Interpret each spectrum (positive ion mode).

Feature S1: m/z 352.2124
{"peaks": [[93.0700, 38.7, "C7H9+"], [105.0700, 26.8, "C8H9+"], [135.0806, 26.8, "C9H11O+"], [183.1171, 67.8, "C14H15+ loss of C5H15NO5"], [187.0757, 49.8, "C12H11O2+ loss of C7H19NO3"], [197.1327, 78.9], [211.1120, 29.7], [225.1278, 100.0, "C16H17O+ loss of C3H13NO4"], [243.1382, 58.8, "C16H19O2+ loss of C3H11NO3"], [253.1226, 43.9, "C17H17O2+ loss of C2H13NO3"], [257.1538, 40.9, "C17H21O2+ loss of C2H9NO3"], [271.1331, 42.9, "C17H19O3+ loss of C2H11NO2"], [285.1486, 43.9, "C18H21O3+ loss of CH9NO2"], [303.1590, 45.2, "C18H23O4+ loss of CH7NO"]]}
Annotation?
Likely formula C19H26O5 ([M+NH4]+, ion C19H30NO5+). Confidence 1.00. Eluted at 9.2 min.

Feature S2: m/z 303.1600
{"peaks": [[105.0700, 25.1, "C8H9+ loss of C10H14O4"], [143.0858, 21.8, "C11H11+ loss of C7H12O4"], [145.1014, 22.8], [157.1013, 21.9, "C12H13+ loss of C6H10O4"], [169.1014, 21.7, "C13H13+ loss of C5H10O4"], [183.1171, 40.9, "C14H15+ loss of C4H8O4"], [197.1327, 60.5, "C15H17+ loss of C3H6O4"], [211.1123, 21.4, "C15H15O+ loss of C3H8O3"], [215.1433, 36.1, "C15H19O+ loss of C3H4O3"], [225.1280, 52.6, "C16H17O+ loss of C2H6O3"], [243.1382, 100.0, "C16H19O2+ loss of C2H4O2"], [253.1223, 24.1, "C17H17O2+ loss of CH6O2"], [271.1329, 33.1, "C17H19O3+ loss of CH4O"], [303.1584, 37.5, "C18H23O4+ precursor"]]}
What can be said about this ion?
Composition C18H23O4+; not identified further. Confidence 0.97. Eluted at 9.2 min.

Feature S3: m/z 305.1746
{"peaks": [[115.0754, 30.0, "C6H11O2+ loss of C12H14O2"], [129.0183, 42.6, "C5H5O4+ loss of C13H20"], [143.0857, 25.1, "C11H11+ loss of C7H14O4"], [157.1012, 28.1, "C12H13+ loss of C6H12O4"], [185.1326, 41.2, "C14H17+ loss of C4H8O4"], [195.1170, 30.9, "C15H15+ loss of C3H10O4"], [199.1483, 27.8, "C15H19+ loss of C3H6O4"], [209.1326, 49.6, "C16H17+ loss of C2H8O4"], [213.1275, 27.9, "C15H17O+ loss of C3H8O3"], [227.1433, 100.0, "C16H19O+ loss of C2H6O3"], [255.1380, 48.8, "C17H19O2+ loss of CH6O2"], [273.1483, 62.5, "C17H21O3+ loss of CH4O"], [287.1644, 27.0, "C18H23O3+ loss of H2O"], [305.1742, 29.0, "C18H25O4+ precursor"]]}
Identity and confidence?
Composition C18H25O4+; not identified further. Confidence 1.00. Eluted at 9.3 min.

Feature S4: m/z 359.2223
{"peaks": [[105.0700, 35.0, "C8H9+"], [109.1013, 100.0, "C8H13+"], [119.0856, 31.8, "C9H11+"], [131.0856, 39.6], [143.0857, 37.5, "C11H11+"], [145.1013, 42.6], [157.1013, 35.6, "C12H13+"], [159.1170, 31.8, "C12H15+"], [169.1013, 34.8, "C13H13+ loss of C9H18O4"], [171.1169, 31.1, "C13H15+ loss of C9H16O4"], [183.1170, 31.9, "C14H15+ loss of C8H16O4"], [185.1326, 31.5, "C14H17+ loss of C8H14O4"], [197.1326, 51.3, "C15H17+ loss of C7H14O4"], [253.1952, 30.7, "C19H25+ loss of C3H6O4"]]}
What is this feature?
Composition C22H31O4+; not identified further. Confidence 1.00. Eluted at 9.3 min.

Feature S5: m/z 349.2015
{"peaks": [[81.0701, 46.0, "C6H9+"], [105.0700, 31.0, "C8H9+"], [115.0754, 33.3, "C6H11O2+"], [125.0598, 48.0, "C7H9O2+"], [133.1012, 34.5, "C10H13+"], [143.0703, 34.7, "C7H11O3+"], [157.1013, 47.9, "C12H13+ loss of C8H16O5"], [169.1013, 58.2, "C13H13+ loss of C7H16O5"], [197.1326, 58.4, "C15H17+ loss of C5H12O5"], [211.1483, 100.0, "C16H19+ loss of C4H10O5"], [229.1589, 34.1, "C16H21O+ loss of C4H8O4"], [239.1432, 58.1, "C17H19O+ loss of C3H10O4"], [257.1537, 56.5, "C17H21O2+ loss of C3H8O3"], [271.1692, 44.2, "C18H23O2+ loss of C2H6O3"]]}
Which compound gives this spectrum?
Composition C20H29O5+; not identified further. Confidence 1.00. Eluted at 9.3 min.

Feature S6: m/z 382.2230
{"peaks": [[105.0700, 11.6, "C8H9+"], [169.1013, 6.9, "C13H13+"], [199.1484, 7.1, "C15H19+ loss of C5H13NO6"], [209.1328, 13.7, "C16H17+ loss of C4H15NO6"], [211.1484, 8.2], [213.0916, 10.0], [215.1433, 8.3, "C15H19O+ loss of C5H13NO5"], [227.1434, 14.4], [229.1590, 18.1, "C16H21O+ loss of C4H11NO5"], [245.1538, 9.4, "C16H21O2+ loss of C4H11NO4"], [255.1382, 61.3, "C17H19O2+ loss of C3H13NO4"], [273.1487, 100.0, "C17H21O3+ loss of C3H11NO3"], [291.1592, 10.6, "C17H23O4+ loss of C3H9NO2"], [305.1746, 28.3, "C18H25O4+ loss of C2H7NO2"]]}
What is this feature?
Likely formula C20H28O6 ([M+NH4]+, ion C20H32NO6+). Confidence 0.99. Eluted at 9.3 min.

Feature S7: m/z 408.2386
{"peaks": [[95.0856, 64.8, "C7H11+"], [135.1168, 16.4, "C10H15+"], [161.0962, 18.2, "C11H13O+"], [189.0911, 49.1, "C12H13O2+"], [191.1067, 26.1, "C12H15O2+"], [201.0911, 24.6, "C13H13O2+"], [203.1067, 30.0, "C13H15O2+"], [215.1070, 24.2, "C14H15O2+ loss of C8H19NO4"], [229.1225, 21.7, "C15H17O2+ loss of C7H17NO4"], [243.1380, 24.2, "C16H19O2+ loss of C6H15NO4"], [285.1848, 76.7, "C19H25O2+ loss of C3H9NO4"], [303.1952, 61.1, "C19H27O3+ loss of C3H7NO3"], [345.2065, 100.0, "C21H29O4+ loss of CH5NO2"], [391.2118, 28.9, "C22H31O6+ loss of NH3"]]}
Which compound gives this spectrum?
Likely formula C22H30O6 ([M+NH4]+, ion C22H34NO6+). Confidence 0.98. Eluted at 9.3 min.

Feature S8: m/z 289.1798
{"peaks": [[133.1013, 23.5, "C10H13+ loss of C8H12O3"], [157.1013, 31.2, "C12H13+ loss of C6H12O3"], [159.1170, 30.4, "C12H15+ loss of C6H10O3"], [161.0963, 28.1, "C11H13O+ loss of C7H12O2"], [169.1014, 42.5, "C13H13+ loss of C5H12O3"], [187.1483, 31.8, "C14H19+ loss of C4H6O3"], [197.1327, 100.0, "C15H17+ loss of C3H8O3"], [211.1484, 73.2, "C16H19+ loss of C2H6O3"], [215.1434, 33.4, "C15H19O+ loss of C3H6O2"], [229.1590, 38.6, "C16H21O+ loss of C2H4O2"], [239.1434, 33.8, "C17H19O+ loss of CH6O2"], [257.1538, 52.6, "C17H21O2+ loss of CH4O"], [271.1692, 34.2, "C18H23O2+ loss of H2O"], [289.1798, 92.0, "C18H25O3+ precursor"]]}
Identity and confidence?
Composition C18H25O3+; not identified further. Confidence 1.00. Eluted at 9.3 min.

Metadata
Source given for the study: environmental samples
Acquired on: Q Exactive
Sample: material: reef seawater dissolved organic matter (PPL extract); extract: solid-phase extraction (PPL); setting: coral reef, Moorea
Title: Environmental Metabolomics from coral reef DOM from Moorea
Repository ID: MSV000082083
